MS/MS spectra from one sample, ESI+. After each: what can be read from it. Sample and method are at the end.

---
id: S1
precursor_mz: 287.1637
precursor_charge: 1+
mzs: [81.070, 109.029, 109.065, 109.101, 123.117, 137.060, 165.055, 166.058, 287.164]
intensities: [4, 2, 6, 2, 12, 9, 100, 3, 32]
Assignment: Composition C18H23O3+; not identified further. CE 27.5.
Assigned peaks: 287.164 C18H23O3+ precursor; 165.055 C9H9O3+; 137.060 C8H9O2+; 123.117 C9H15+; 109.065 C7H9O+; 81.070 C6H9+

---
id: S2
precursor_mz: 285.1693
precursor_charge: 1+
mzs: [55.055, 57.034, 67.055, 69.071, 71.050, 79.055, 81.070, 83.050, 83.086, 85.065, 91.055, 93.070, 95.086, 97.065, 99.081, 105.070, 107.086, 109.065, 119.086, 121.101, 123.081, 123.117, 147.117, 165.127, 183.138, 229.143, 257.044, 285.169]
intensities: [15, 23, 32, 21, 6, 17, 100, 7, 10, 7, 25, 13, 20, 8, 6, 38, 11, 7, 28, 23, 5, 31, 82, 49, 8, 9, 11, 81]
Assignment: Composition C15H25O5+; not identified further. CE 27.5.
Assigned peaks: 285.169 C15H25O5+ precursor; 229.143 C12H21O4+ (loss of C3H4O); 183.138 C11H19O2+; 165.127 C11H17O+; 147.117 C11H15+; 123.117 C9H15+; 123.081 C8H11O+; 121.101 C9H13+; 119.086 C9H11+; 109.065 C7H9O+; 107.086 C8H11+; 105.070 C8H9+; 99.081 C6H11O+; 97.065 C6H9O+; 95.086 C7H11+; 93.070 C7H9+; 91.055 C7H7+; 85.065 C5H9O+; 83.086 C6H11+; 83.050 C5H7O+; 81.070 C6H9+; 79.055 C6H7+; 71.050 C4H7O+; 69.071 C5H9+; 67.055 C5H7+; 57.034 C3H5O+; 55.055 C4H7+

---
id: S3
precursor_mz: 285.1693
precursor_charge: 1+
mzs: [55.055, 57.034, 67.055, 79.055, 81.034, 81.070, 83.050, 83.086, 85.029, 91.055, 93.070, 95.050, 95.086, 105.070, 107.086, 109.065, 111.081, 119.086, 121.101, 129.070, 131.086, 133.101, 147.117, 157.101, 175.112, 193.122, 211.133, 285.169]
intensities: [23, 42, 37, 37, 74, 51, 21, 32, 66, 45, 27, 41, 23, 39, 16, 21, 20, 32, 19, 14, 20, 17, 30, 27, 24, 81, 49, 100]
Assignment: Likely formula C15H24O5 ([M+H]+, ion C15H25O5+). Class: Fatty Acyls. CE 27.5.
Assigned peaks: 285.169 C15H25O5+ precursor; 211.133 C12H19O3+ (loss of C3H6O2); 193.122 C12H17O2+ (loss of C3H8O3); 175.112 C12H15O+; 157.101 C12H13+; 147.117 C11H15+; 133.101 C10H13+; 131.086 C10H11+; 129.070 C10H9+; 121.101 C9H13+; 119.086 C9H11+; 111.081 C7H11O+; 109.065 C7H9O+; 107.086 C8H11+; 105.070 C8H9+; 95.086 C7H11+; 95.050 C6H7O+; 93.070 C7H9+; 91.055 C7H7+; 85.029 C4H5O2+; 83.086 C6H11+; 83.050 C5H7O+; 81.070 C6H9+; 81.034 C5H5O+; 79.055 C6H7+; 67.055 C5H7+; 57.034 C3H5O+; 55.055 C4H7+
Chance of each structure for C15H24O5 [M+H]+: O=C(CCCCCCCc1ccco1)OCC(O)CO (in silico) 11%; CCC=CCC1C(=O)CCC1CC(=O)OCC(O)CO 10%; other 79%

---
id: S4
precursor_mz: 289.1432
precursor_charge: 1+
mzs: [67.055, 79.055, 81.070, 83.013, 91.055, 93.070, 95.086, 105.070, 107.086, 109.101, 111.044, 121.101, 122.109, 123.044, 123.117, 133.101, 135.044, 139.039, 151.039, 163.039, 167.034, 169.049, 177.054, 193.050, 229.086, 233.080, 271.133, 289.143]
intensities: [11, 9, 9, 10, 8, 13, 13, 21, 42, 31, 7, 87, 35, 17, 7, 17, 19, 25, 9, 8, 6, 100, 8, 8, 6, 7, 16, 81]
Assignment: Composition C17H21O4+; not identified further. CE 27.5.
Assigned peaks: 289.143 C17H21O4+ precursor; 271.133 C17H19O3+ (loss of H2O); 233.080 C13H13O4+ (loss of C4H8); 229.086 C14H13O3+ (loss of C3H8O); 193.050 C10H9O4+ (loss of C7H12); 177.054 C10H9O3+; 169.049 C8H9O4+; 167.034 C8H7O4+; 163.039 C9H7O3+; 151.039 C8H7O3+; 139.039 C7H7O3+; 135.044 C8H7O2+; 133.101 C10H13+; 123.117 C9H15+; 123.044 C7H7O2+; 121.101 C9H13+; 111.044 C6H7O2+; 109.101 C8H13+; 107.086 C8H11+; 105.070 C8H9+; 95.086 C7H11+; 93.070 C7H9+; 91.055 C7H7+; 83.013 C4H3O2+; 81.070 C6H9+; 79.055 C6H7+; 67.055 C5H7+

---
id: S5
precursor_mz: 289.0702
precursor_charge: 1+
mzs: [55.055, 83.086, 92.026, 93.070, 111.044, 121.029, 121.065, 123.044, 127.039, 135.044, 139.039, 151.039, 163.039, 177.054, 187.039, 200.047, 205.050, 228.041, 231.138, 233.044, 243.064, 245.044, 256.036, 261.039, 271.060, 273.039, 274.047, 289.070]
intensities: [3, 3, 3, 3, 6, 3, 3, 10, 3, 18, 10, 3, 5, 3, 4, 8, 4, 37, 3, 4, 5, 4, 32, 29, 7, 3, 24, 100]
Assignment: Likely formula C15H12O6 ([M+H]+, ion C15H13O6+). CE 27.5.
Assigned peaks: 289.070 C15H13O6+ precursor; 274.047 C14H10O6+•; 273.039 C14H9O6+ (loss of CH4); 271.060 C15H11O5+ (loss of H2O); 261.039 C13H9O6+ (loss of C2H4); 256.036 C14H8O5+•; 245.044 C13H9O5+ (loss of C2H4O); 233.044 C12H9O5+ (loss of C3H4O); 228.041 C13H8O4+•; 205.050 C11H9O4+ (loss of C4H4O2); 200.047 C12H8O3+•; 187.039 C11H7O3+; 177.054 C10H9O3+; 163.039 C9H7O3+; 151.039 C8H7O3+; 139.039 C7H7O3+; 135.044 C8H7O2+; 127.039 C6H7O3+; 123.044 C7H7O2+; 121.065 C8H9O+; 121.029 C7H5O2+; 111.044 C6H7O2+; 93.070 C7H9+; 55.055 C4H7+

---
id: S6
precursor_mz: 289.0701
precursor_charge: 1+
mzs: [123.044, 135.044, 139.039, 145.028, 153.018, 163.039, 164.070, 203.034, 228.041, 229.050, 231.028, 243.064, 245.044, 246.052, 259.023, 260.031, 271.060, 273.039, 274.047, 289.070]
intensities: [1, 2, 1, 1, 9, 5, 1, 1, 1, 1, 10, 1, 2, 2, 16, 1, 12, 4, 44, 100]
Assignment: Likely formula C15H12O6 ([M+H]+, ion C15H13O6+). CE 27.5.
Assigned peaks: 289.070 C15H13O6+ precursor; 274.047 C14H10O6+•; 273.039 C14H9O6+ (loss of CH4); 271.060 C15H11O5+ (loss of H2O); 259.023 C13H7O6+ (loss of C2H6); 245.044 C13H9O5+ (loss of C2H4O); 231.028 C12H7O5+ (loss of C3H6O); 163.039 C9H7O3+; 153.018 C7H5O4+; 135.044 C8H7O2+

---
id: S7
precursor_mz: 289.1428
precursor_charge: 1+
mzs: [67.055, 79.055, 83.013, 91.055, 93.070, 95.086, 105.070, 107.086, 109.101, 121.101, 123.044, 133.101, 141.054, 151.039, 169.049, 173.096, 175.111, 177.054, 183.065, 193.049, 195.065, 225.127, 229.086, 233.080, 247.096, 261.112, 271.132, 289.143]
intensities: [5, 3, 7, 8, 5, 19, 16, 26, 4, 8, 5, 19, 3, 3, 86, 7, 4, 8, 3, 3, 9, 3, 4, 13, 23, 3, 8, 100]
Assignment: Likely formula C17H20O4 ([M+H]+, ion C17H21O4+). CE 27.5.
Assigned peaks: 289.143 C17H21O4+ precursor; 271.132 C17H19O3+ (loss of H2O); 247.096 C14H15O4+ (loss of C3H6); 233.080 C13H13O4+ (loss of C4H8); 229.086 C14H13O3+ (loss of C3H8O); 195.065 C10H11O4+ (loss of C7H10); 177.054 C10H9O3+; 175.111 C12H15O+; 173.096 C12H13O+; 169.049 C8H9O4+; 133.101 C10H13+; 123.044 C7H7O2+; 121.101 C9H13+; 109.101 C8H13+; 107.086 C8H11+; 105.070 C8H9+; 95.086 C7H11+; 93.070 C7H9+; 91.055 C7H7+; 83.013 C4H3O2+; 67.055 C5H7+

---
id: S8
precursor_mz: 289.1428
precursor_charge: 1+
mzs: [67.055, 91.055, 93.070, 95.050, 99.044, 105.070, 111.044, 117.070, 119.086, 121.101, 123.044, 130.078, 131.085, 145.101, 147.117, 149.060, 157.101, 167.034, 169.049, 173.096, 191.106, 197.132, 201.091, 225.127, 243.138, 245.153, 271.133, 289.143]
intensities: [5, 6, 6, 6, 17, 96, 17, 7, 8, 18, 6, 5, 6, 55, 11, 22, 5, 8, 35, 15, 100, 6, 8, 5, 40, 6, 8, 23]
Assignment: Likely formula C17H20O4 ([M+H]+, ion C17H21O4+). CE 27.5.
Assigned peaks: 289.143 C17H21O4+ precursor; 271.133 C17H19O3+ (loss of H2O); 245.153 C16H21O2+ (loss of CO2); 243.138 C16H19O2+ (loss of CH2O2); 225.127 C16H17O+ (loss of CH2O2 + H2O); 201.091 C13H13O2+ (loss of C4H8O2); 197.132 C15H17+ (loss of C2H4O4); 191.106 C12H15O2+ (loss of C5H6O2); 173.096 C12H13O+; 169.049 C8H9O4+; 167.034 C8H7O4+; 157.101 C12H13+; 149.060 C9H9O2+; 147.117 C11H15+; 145.101 C11H13+; 131.085 C10H11+; 123.044 C7H7O2+; 121.101 C9H13+; 119.086 C9H11+; 117.070 C9H9+; 111.044 C6H7O2+; 105.070 C8H9+; 99.044 C5H7O2+; 95.050 C6H7O+; 93.070 C7H9+; 91.055 C7H7+; 67.055 C5H7+

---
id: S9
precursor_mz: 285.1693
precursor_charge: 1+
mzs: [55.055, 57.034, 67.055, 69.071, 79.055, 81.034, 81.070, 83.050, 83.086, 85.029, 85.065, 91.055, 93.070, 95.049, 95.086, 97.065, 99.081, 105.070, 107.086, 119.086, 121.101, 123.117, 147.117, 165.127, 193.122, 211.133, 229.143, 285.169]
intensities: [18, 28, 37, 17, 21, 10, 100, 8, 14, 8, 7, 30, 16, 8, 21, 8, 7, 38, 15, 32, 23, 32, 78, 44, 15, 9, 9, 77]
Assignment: Composition C15H25O5+; not identified further. CE 27.5.
Assigned peaks: 285.169 C15H25O5+ precursor; 229.143 C12H21O4+ (loss of C3H4O); 211.133 C12H19O3+ (loss of C3H6O2); 193.122 C12H17O2+ (loss of C3H8O3); 165.127 C11H17O+; 147.117 C11H15+; 123.117 C9H15+; 121.101 C9H13+; 119.086 C9H11+; 107.086 C8H11+; 105.070 C8H9+; 99.081 C6H11O+; 97.065 C6H9O+; 95.086 C7H11+; 95.049 C6H7O+; 93.070 C7H9+; 91.055 C7H7+; 85.065 C5H9O+; 85.029 C4H5O2+; 83.086 C6H11+; 83.050 C5H7O+; 81.070 C6H9+; 81.034 C5H5O+; 79.055 C6H7+; 69.071 C5H9+; 67.055 C5H7+; 57.034 C3H5O+; 55.055 C4H7+

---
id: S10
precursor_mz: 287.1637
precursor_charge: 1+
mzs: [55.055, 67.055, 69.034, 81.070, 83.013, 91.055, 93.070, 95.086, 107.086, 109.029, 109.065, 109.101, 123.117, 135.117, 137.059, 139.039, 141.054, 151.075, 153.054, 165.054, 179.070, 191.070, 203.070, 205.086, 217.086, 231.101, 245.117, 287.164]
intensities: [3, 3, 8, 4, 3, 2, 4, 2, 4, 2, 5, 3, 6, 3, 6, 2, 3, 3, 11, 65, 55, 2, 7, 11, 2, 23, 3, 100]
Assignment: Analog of Cannabidiorcol (C=C(C)C1CCC(C)=CC1c1c(O)cc(C)cc1O); mass difference +27.9949, +CO. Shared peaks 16, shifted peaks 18. So [M+H]+ of C18H22O3. Treat the relationship as a lead only. CE 27.5.
Assigned peaks: 287.164 C18H23O3+ precursor; 245.117 C15H17O3+ (loss of C3H6); 231.101 C14H15O3+ (loss of C4H8); 217.086 C13H13O3+ (loss of C5H10); 205.086 C12H13O3+ (loss of C6H10); 203.070 C12H11O3+ (loss of C6H12); 191.070 C11H11O3+ (loss of C7H12); 179.070 C10H11O3+; 165.054 C9H9O3+; 153.054 C8H9O3+; 151.075 C9H11O2+; 137.059 C8H9O2+; 135.117 C10H15+; 123.117 C9H15+; 109.101 C8H13+; 109.065 C7H9O+; 109.029 C6H5O2+; 107.086 C8H11+; 95.086 C7H11+; 93.070 C7H9+; 91.055 C7H7+; 81.070 C6H9+; 69.034 C4H5O+; 67.055 C5H7+; 55.055 C4H7+

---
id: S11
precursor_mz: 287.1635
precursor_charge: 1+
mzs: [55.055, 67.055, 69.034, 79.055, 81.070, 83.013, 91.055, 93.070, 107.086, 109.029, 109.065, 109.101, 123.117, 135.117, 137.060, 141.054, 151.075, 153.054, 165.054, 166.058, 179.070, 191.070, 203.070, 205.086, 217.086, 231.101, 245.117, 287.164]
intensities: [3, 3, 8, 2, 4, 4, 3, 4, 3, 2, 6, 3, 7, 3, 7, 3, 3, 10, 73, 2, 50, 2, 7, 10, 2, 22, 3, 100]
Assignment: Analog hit: Cannabidiorcol | C=C(C)C1CCC(C)=CC1c1c(O)cc(C)cc1O | [M+H]+ | delta +27.9949 | +CO. 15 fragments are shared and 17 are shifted. That gives C18H22O3 ([M+H]+). Treat the relationship as a lead only. CE 27.5.
Assigned peaks: 287.164 C18H23O3+ precursor; 245.117 C15H17O3+ (loss of C3H6); 231.101 C14H15O3+ (loss of C4H8); 217.086 C13H13O3+ (loss of C5H10); 205.086 C12H13O3+ (loss of C6H10); 203.070 C12H11O3+ (loss of C6H12); 191.070 C11H11O3+ (loss of C7H12); 179.070 C10H11O3+; 165.054 C9H9O3+; 153.054 C8H9O3+; 151.075 C9H11O2+; 137.060 C8H9O2+; 135.117 C10H15+; 123.117 C9H15+; 109.101 C8H13+; 109.065 C7H9O+; 109.029 C6H5O2+; 107.086 C8H11+; 93.070 C7H9+; 91.055 C7H7+; 81.070 C6H9+; 79.055 C6H7+; 69.034 C4H5O+; 67.055 C5H7+; 55.055 C4H7+

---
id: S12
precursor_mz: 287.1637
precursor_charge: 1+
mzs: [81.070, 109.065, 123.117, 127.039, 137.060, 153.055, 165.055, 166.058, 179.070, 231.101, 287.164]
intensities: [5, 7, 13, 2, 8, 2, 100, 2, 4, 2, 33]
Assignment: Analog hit: Cannabidiorcol | C=C(C)C1CCC(C)=CC1c1c(O)cc(C)cc1O | [M+H]+ | delta +27.9949 | +CO. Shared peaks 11, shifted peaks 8. Ion C18H23O3+, neutral C18H22O3. Treat the relationship as a lead only. CE 27.5.
Assigned peaks: 287.164 C18H23O3+ precursor; 231.101 C14H15O3+ (loss of C4H8); 179.070 C10H11O3+; 165.055 C9H9O3+; 153.055 C8H9O3+; 137.060 C8H9O2+; 123.117 C9H15+; 109.065 C7H9O+; 81.070 C6H9+

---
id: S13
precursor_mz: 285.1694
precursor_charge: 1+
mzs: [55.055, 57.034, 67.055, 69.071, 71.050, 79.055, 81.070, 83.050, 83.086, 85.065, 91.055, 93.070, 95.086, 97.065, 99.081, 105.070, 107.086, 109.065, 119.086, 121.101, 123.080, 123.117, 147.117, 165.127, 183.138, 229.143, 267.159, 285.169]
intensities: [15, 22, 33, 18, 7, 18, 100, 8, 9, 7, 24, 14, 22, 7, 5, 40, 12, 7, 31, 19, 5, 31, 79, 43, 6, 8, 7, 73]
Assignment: Composition C15H25O5+; not identified further. CE 27.5.
Assigned peaks: 285.169 C15H25O5+ precursor; 267.159 C15H23O4+ (loss of H2O); 229.143 C12H21O4+ (loss of C3H4O); 183.138 C11H19O2+; 165.127 C11H17O+; 147.117 C11H15+; 123.117 C9H15+; 123.080 C8H11O+; 121.101 C9H13+; 119.086 C9H11+; 109.065 C7H9O+; 107.086 C8H11+; 105.070 C8H9+; 99.081 C6H11O+; 97.065 C6H9O+; 95.086 C7H11+; 93.070 C7H9+; 91.055 C7H7+; 85.065 C5H9O+; 83.086 C6H11+; 83.050 C5H7O+; 81.070 C6H9+; 79.055 C6H7+; 71.050 C4H7O+; 69.071 C5H9+; 67.055 C5H7+; 57.034 C3H5O+; 55.055 C4H7+

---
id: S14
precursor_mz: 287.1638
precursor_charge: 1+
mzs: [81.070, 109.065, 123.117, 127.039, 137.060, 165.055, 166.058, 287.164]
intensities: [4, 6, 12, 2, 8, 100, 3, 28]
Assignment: Composition C18H23O3+; not identified further. CE 27.5.
Assigned peaks: 287.164 C18H23O3+ precursor; 165.055 C9H9O3+; 137.060 C8H9O2+; 123.117 C9H15+; 109.065 C7H9O+

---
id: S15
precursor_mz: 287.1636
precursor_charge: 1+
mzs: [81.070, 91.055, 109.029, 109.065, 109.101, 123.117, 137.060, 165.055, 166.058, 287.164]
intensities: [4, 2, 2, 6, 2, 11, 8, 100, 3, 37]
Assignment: Composition C18H23O3+; not identified further. CE 27.5.
Assigned peaks: 287.164 C18H23O3+ precursor; 165.055 C9H9O3+; 137.060 C8H9O2+; 123.117 C9H15+; 109.065 C7H9O+; 81.070 C6H9+

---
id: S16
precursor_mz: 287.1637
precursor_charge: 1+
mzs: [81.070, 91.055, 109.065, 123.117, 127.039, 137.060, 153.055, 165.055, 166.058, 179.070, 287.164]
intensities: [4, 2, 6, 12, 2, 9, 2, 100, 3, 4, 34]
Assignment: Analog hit: Cannabidiorcol | C=C(C)C1CCC(C)=CC1c1c(O)cc(C)cc1O | [M+H]+ | delta +27.9949 | +CO. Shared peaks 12, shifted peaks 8. That gives C18H22O3 ([M+H]+). Treat the relationship as a lead only. CE 27.5.
Assigned peaks: 287.164 C18H23O3+ precursor; 179.070 C10H11O3+; 165.055 C9H9O3+; 153.055 C8H9O3+; 137.060 C8H9O2+; 123.117 C9H15+; 109.065 C7H9O+; 91.055 C7H7+; 81.070 C6H9+

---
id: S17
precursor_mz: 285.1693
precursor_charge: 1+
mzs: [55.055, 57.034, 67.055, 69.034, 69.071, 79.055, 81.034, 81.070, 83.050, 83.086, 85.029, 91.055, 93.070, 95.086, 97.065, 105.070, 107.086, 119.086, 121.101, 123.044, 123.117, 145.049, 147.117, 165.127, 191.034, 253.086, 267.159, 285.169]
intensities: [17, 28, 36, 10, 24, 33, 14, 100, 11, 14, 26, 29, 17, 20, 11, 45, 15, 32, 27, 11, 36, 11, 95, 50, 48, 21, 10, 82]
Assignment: Composition C15H25O5+; not identified further. CE 27.5.
Assigned peaks: 285.169 C15H25O5+ precursor; 267.159 C15H23O4+ (loss of H2O); 165.127 C11H17O+; 147.117 C11H15+; 145.049 C6H9O4+; 123.117 C9H15+; 123.044 C7H7O2+; 121.101 C9H13+; 119.086 C9H11+; 107.086 C8H11+; 105.070 C8H9+; 97.065 C6H9O+; 95.086 C7H11+; 93.070 C7H9+; 91.055 C7H7+; 85.029 C4H5O2+; 83.086 C6H11+; 83.050 C5H7O+; 81.070 C6H9+; 81.034 C5H5O+; 79.055 C6H7+; 69.071 C5H9+; 69.034 C4H5O+; 67.055 C5H7+; 57.034 C3H5O+; 55.055 C4H7+

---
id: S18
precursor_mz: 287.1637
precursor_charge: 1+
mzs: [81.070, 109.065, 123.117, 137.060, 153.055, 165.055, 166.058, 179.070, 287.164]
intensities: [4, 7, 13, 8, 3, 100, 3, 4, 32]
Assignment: Composition C18H23O3+; not identified further. CE 27.5.
Assigned peaks: 287.164 C18H23O3+ precursor; 179.070 C10H11O3+; 165.055 C9H9O3+; 137.060 C8H9O2+; 123.117 C9H15+; 109.065 C7H9O+; 81.070 C6H9+

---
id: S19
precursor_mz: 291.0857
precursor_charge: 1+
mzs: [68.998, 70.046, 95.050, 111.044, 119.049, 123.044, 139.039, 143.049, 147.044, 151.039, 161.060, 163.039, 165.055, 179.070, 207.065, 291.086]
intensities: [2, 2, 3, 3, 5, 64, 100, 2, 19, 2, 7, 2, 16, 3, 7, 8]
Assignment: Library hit: epicatechin; C15H14O6; [M+H]+; Oc1cc(O)c2c(c1)OC(c1ccc(O)c(O)c1)C(O)C2. The spectrum does not separate it from 3`,4,4`,5,7-Pentahydroxyflavan (Oc1cc(O)c2c(c1)OC(c1ccc(O)c(O)c1)CC2O). CE 27.5.
Assigned peaks: 291.086 C15H15O6+ precursor; 207.065 C11H11O4+ (loss of C4H4O2); 179.070 C10H11O3+; 165.055 C9H9O3+; 163.039 C9H7O3+; 161.060 C10H9O2+; 151.039 C8H7O3+; 147.044 C9H7O2+; 143.049 C10H7O+; 139.039 C7H7O3+; 123.044 C7H7O2+; 119.049 C8H7O+; 111.044 C6H7O2+; 95.050 C6H7O+; 68.998 C3HO2+

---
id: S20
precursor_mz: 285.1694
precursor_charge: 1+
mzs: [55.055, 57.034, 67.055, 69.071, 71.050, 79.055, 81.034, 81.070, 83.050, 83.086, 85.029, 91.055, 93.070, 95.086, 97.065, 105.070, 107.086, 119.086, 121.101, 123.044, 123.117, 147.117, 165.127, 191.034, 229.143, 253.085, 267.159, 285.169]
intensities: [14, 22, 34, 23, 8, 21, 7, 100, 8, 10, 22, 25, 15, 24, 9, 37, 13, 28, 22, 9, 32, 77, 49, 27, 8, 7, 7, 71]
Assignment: Composition C15H25O5+; not identified further. CE 27.5.
Assigned peaks: 285.169 C15H25O5+ precursor; 267.159 C15H23O4+ (loss of H2O); 229.143 C12H21O4+ (loss of C3H4O); 165.127 C11H17O+; 147.117 C11H15+; 123.117 C9H15+; 123.044 C7H7O2+; 121.101 C9H13+; 119.086 C9H11+; 107.086 C8H11+; 105.070 C8H9+; 97.065 C6H9O+; 95.086 C7H11+; 93.070 C7H9+; 91.055 C7H7+; 85.029 C4H5O2+; 83.086 C6H11+; 83.050 C5H7O+; 81.070 C6H9+; 81.034 C5H5O+; 79.055 C6H7+; 71.050 C4H7O+; 69.071 C5H9+; 67.055 C5H7+; 57.034 C3H5O+; 55.055 C4H7+

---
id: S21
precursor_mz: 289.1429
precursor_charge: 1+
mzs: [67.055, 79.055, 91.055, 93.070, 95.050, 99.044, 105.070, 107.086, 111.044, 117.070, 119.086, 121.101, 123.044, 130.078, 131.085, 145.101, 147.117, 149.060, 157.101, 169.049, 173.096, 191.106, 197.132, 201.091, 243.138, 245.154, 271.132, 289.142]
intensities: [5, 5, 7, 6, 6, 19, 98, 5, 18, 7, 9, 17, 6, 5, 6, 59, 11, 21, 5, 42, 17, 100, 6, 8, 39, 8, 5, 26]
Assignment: Composition C17H21O4+; not identified further. CE 27.5.
Assigned peaks: 289.142 C17H21O4+ precursor; 271.132 C17H19O3+ (loss of H2O); 245.154 C16H21O2+ (loss of CO2); 243.138 C16H19O2+ (loss of CH2O2); 201.091 C13H13O2+ (loss of C4H8O2); 197.132 C15H17+ (loss of C2H4O4); 191.106 C12H15O2+ (loss of C5H6O2); 173.096 C12H13O+; 169.049 C8H9O4+; 157.101 C12H13+; 149.060 C9H9O2+; 147.117 C11H15+; 145.101 C11H13+; 131.085 C10H11+; 123.044 C7H7O2+; 121.101 C9H13+; 119.086 C9H11+; 117.070 C9H9+; 111.044 C6H7O2+; 107.086 C8H11+; 105.070 C8H9+; 99.044 C5H7O2+; 95.050 C6H7O+; 93.070 C7H9+; 91.055 C7H7+; 79.055 C6H7+; 67.055 C5H7+

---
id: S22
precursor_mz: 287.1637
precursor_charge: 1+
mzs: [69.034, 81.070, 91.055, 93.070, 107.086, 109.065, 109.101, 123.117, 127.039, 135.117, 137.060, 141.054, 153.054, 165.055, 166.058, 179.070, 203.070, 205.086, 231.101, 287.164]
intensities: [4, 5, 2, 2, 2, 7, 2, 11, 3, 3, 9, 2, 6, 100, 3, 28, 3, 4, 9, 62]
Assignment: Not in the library, but it fragments like Cannabidiorcol (C=C(C)C1CCC(C)=CC1c1c(O)cc(C)cc1O) offset by +27.9949 = +CO. (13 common, 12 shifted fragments) Formula C18H22O3, [M+H]+. Treat the relationship as a lead only. CE 27.5.
Assigned peaks: 287.164 C18H23O3+ precursor; 231.101 C14H15O3+ (loss of C4H8); 205.086 C12H13O3+ (loss of C6H10); 203.070 C12H11O3+ (loss of C6H12); 179.070 C10H11O3+; 165.055 C9H9O3+; 153.054 C8H9O3+; 137.060 C8H9O2+; 135.117 C10H15+; 123.117 C9H15+; 109.101 C8H13+; 109.065 C7H9O+; 107.086 C8H11+; 93.070 C7H9+; 91.055 C7H7+; 81.070 C6H9+; 69.034 C4H5O+

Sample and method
Study organism: Hypericum longistylum
MS platform: Q Exactive
Dataset: Reference metabolome of Hypericum longistylum, several tissues, redundant spectra removed
